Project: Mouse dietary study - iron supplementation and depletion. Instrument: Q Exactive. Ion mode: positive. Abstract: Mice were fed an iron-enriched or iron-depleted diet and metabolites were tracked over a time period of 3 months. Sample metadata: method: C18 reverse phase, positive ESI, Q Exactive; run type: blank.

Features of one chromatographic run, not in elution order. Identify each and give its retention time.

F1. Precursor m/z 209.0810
peaks = {84.960: 6, 89.060: 4, 105.070: (6, "C8H9+"), 121.065: (19, "C8H9O+"), 131.049: (23, "C9H7O+"), 133.065: (4, "C9H9O+"), 134.037: 5, 135.045: (15, "C8H7O2+"), 149.060: (61, "C9H9O2+"), 159.045: (6, "C10H7O2+"), 177.055: (100, "C10H9O3+"), 191.071: (10, "C11H11O3+"), 191.971: 4, 195.066: (68, "C10H11O4+"), 209.081: (36, "C11H13O4+ (precursor)")}
Ion formula C11H13O4+; adduct and structure open. May be an in-source fragment. Estimated probability 1.00. Retention time: 270 s.

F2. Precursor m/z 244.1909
peaks = {81.070: (8, "C6H9+"), 83.086: (7, "C6H11+"), 93.070: 3, 95.086: (8, "C7H11+"), 97.102: 4, 100.075: 2, 107.086: (6, "C8H11+"), 121.101: (5, "C9H13+"), 124.112: 2, 135.116: 2, 163.148: (16, "C12H19+"), 173.133: (5, "C13H17+"), 180.175: (31, "C12H22N+"), 181.159: (7, "C12H21O+"), 198.185: (5, "C12H24NO+"), 208.170: (11, "C13H22NO+"), 209.154: 3, 226.180: (100, "C13H24NO2+"), 227.165: 4}
C13H26NO3+; most likely C13H25NO3 as [M+H]+. No structure assigned. Class: Fatty Acyls. Estimated probability 0.99. Retention time: 405 s.
Structure candidates for C13H25NO3 [M+H]+, most likely first: 13-amino-13-oxotridecanoic acid, NC(=O)CCCCCCCCCCCC(=O)O (in silico) 0.21; something else 0.79

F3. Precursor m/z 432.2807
peaks = {76.873: 4, 76.877: 3, 87.045: 4, 89.060: (100, "C4H9O2+"), 124.850: 3, 131.070: 3, 133.086: (71, "C6H13O3+"), 154.188: 3, 177.112: (23, "C8H17O4+"), 221.138: (5, "C10H21O5+"), 283.175: 3, 371.226: 3, 415.255: (24, "C18H39O10+"), 426.111: 3}
[M+NH4]+ of C18H38O10: Nonaethylene glycol, OCCOCCOCCOCCOCCOCCOCCOCCOCCO, or an isomer much like it. Class: Organooxygen compounds. Estimated probability 0.94. Retention time: 61 s.
Structure candidates for C18H38O10 [M+NH4]+, most likely first: Nonaethylene glycol, OCCOCCOCCOCCOCCOCCOCCOCCOCCO 0.44; something else 0.56

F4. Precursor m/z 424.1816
peaks = {149.060: (8, "C9H9O2+"), 177.055: (23, "C10H9O3+"), 191.070: 2, 195.065: (17, "C10H11O4+"), 209.081: (100, "C11H13O4+")}
C17H30NO11+; most likely C17H26O11 as [M+NH4]+. No structure assigned. Class: Prenol lipids. Estimated probability 0.99. Retention time: 270 s.
Structure candidates for C17H26O11 [M+NH4]+, most likely first: Ipolamiide, COC(=O)C1=COC(OC2OC(CO)C(O)C(O)C2O)C2C(C)(O)CCC12O 0.29; 5,9-epi-penstemoside, COC(=O)C1=COC(OC2OC(CO)C(O)C(O)C2O)C2C(C)CC(O)C12O 0.06; Shanzhiside methyl ester, COC(=O)C1=COC(OC2OC(CO)C(O)C(O)C2O)C2C1C(O)CC2(C)O 0.06; something else 0.59

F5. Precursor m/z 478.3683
peaks = {91.055: 2, 96.067: 2, 107.086: (15, "C8H11+"), 109.065: 2, 121.065: (17, "C8H9O+"), 133.101: (10, "C10H13+"), 159.080: (6, "C11H11O+"), 173.096: (8, "C12H13O+"), 177.127: 13, 197.792: 2, 200.220: 2, 229.160: 4, 239.143: 3, 241.159: (100, "C17H21O+"), 297.221: (86, "C21H29O+"), 349.217: (7, "C24H29O2+")}
Ion formula C32H48NO2+; adduct and structure open. Estimated probability 0.93. Retention time: 77 s.
